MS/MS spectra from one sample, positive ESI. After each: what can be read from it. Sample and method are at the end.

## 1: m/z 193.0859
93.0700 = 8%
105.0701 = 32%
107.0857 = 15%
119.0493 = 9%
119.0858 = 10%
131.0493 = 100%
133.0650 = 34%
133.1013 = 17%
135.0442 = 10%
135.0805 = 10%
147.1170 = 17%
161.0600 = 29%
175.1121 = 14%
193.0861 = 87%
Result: The ion is C11H13O3+. Confidence 1.00. It comes off at 188 s.
Peak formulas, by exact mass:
  93.0700 = C7H9+
  105.0701 = C8H9+ (loss of C3H4O3)
  107.0857 = C8H11+ (loss of C3H2O3)
  119.0493 = C8H7O+ (loss of C3H6O2)
  119.0858 = C9H11+ (loss of C2H2O3)
  131.0493 = C9H7O+ (loss of C2H6O2)
  133.0650 = C9H9O+ (loss of C2H4O2)
  135.0442 = C8H7O2+ (loss of C3H6O)
  135.0805 = C9H11O+ (loss of C2H2O2)
  161.0600 = C10H9O2+ (loss of CH4O)
  193.0861 = C11H13O3+ (precursor)

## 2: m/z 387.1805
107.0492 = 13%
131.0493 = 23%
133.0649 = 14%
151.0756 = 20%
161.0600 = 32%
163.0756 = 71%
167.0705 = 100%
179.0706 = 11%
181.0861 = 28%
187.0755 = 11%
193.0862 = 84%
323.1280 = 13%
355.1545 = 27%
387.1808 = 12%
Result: The ion is C22H27O6+. Confidence 0.95. It comes off at 188 s.
Peak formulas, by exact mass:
  107.0492 = C7H7O+
  131.0493 = C9H7O+
  133.0649 = C9H9O+
  151.0756 = C9H11O2+
  161.0600 = C10H9O2+
  163.0756 = C10H11O2+
  167.0705 = C9H11O3+
  179.0706 = C10H11O3+
  181.0861 = C10H13O3+
  187.0755 = C12H11O2+
  193.0862 = C11H13O3+
  323.1280 = C20H19O4+ (loss of C2H8O2)
  355.1545 = C21H23O5+ (loss of CH4O)
  387.1808 = C22H27O6+ (precursor)
Possible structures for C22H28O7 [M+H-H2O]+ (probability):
  COCC=Cc1ccc(OC(CO)Cc2cc(OC)c(O)c(OC)c2)c(OC)c1 (in silico) 0.12
  COCC=Cc1ccc(OC(COC)C(O)c2ccc(O)c(OC)c2)c(OC)c1 0.08
  something else 0.80

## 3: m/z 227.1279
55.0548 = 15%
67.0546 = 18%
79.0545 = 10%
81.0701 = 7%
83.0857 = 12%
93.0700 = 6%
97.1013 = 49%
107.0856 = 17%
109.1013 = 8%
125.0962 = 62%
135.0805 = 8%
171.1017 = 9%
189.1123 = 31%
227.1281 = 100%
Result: The ion is C12H19O4+. Possibly formed in the source. Confidence 1.00. It comes off at 187 s.
Peak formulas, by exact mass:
  55.0548 = C4H7+
  67.0546 = C5H7+
  79.0545 = C6H7+
  81.0701 = C6H9+
  83.0857 = C6H11+
  93.0700 = C7H9+
  97.1013 = C7H13+
  107.0856 = C8H11+
  109.1013 = C8H13+
  125.0962 = C8H13O+
  135.0805 = C9H11O+ (loss of C3H8O3)
  171.1017 = C9H15O3+ (loss of C3H4O)
  189.1123 = C9H17O4+ (loss of C3H2)
  227.1281 = C12H19O4+ (precursor)

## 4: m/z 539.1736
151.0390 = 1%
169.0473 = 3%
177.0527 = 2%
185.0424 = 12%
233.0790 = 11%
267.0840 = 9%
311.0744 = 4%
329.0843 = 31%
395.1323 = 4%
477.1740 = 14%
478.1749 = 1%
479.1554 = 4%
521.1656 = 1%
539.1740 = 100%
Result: Ion C23H32NaO13+, likely [M+Na]+ of C23H32O13; structure open. Class: Saccharolipids. Confidence 0.99. It comes off at 190 s.
Peak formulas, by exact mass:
  151.0390 = C8H7O3+
  169.0473 = C6H10NaO4+
  177.0527 = C8H10NaO3+
  185.0424 = C6H10NaO5+
  233.0790 = C11H14NaO4+
  267.0840 = C11H16NaO6+
  311.0744 = C12H16NaO8+
  329.0843 = C12H18NaO9+
  395.1323 = C17H24NaO9+
  477.1740 = C22H30NaO10+ (loss of CH2O3)
  479.1554 = C23H27O11+ (loss of H5NaO2)
  521.1656 = C23H30NaO12+ (loss of H2O)
  539.1740 = C23H32NaO13+ (precursor)
Possible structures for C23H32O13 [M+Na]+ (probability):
  COc1cc(C=CCO)cc(OC)c1OC1OC(COC(=O)CC(C)(O)CC(=O)O)C(O)C(O)C1O 0.44
  COC(=O)CCc1ccc(OC)cc1OC1OC(COC(=O)CC(C)(O)CC(=O)O)C(O)C(O)C1O 0.05
  something else 0.51

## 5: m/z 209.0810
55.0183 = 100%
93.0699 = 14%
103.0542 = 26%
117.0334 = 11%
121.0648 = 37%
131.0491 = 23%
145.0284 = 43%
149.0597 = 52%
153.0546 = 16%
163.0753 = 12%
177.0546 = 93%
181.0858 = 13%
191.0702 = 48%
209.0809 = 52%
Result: [M+H]+ of Sinapaldehyde (C11H12O4); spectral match. COc1cc(C=CC=O)cc(OC)c1O. It comes off at 189 s.
Peak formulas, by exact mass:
  55.0183 = C3H3O+
  93.0699 = C7H9+
  103.0542 = C8H7+
  117.0334 = C8H5O+ (loss of C3H8O3)
  121.0648 = C8H9O+ (loss of C3H4O3)
  131.0491 = C9H7O+ (loss of C2H6O3)
  145.0284 = C9H5O2+ (loss of C2H8O2)
  149.0597 = C9H9O2+ (loss of C2H4O2)
  153.0546 = C8H9O3+ from *c1cc(OC)c(O)c(OC)c1
  177.0546 = C10H9O3+ feruloyl acylium
  191.0702 = C11H11O3+ (loss of H2O)
  209.0809 = C11H13O4+ (precursor)

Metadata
Species: Homo sapiens
Mass spectrometer: Q Exactive
Preparation in this study: Swabs extracted with 100% water, 50% or 90% ethanol, or 50% or 90% methanol; C18 reversed-phase UHPLC, Q Exactive, positive mode LC-MS/MS.
Run details: extract: 90% methanol; swab type: S2; method: C18 RP-UHPLC Q Exactive positive; material: feces
Title: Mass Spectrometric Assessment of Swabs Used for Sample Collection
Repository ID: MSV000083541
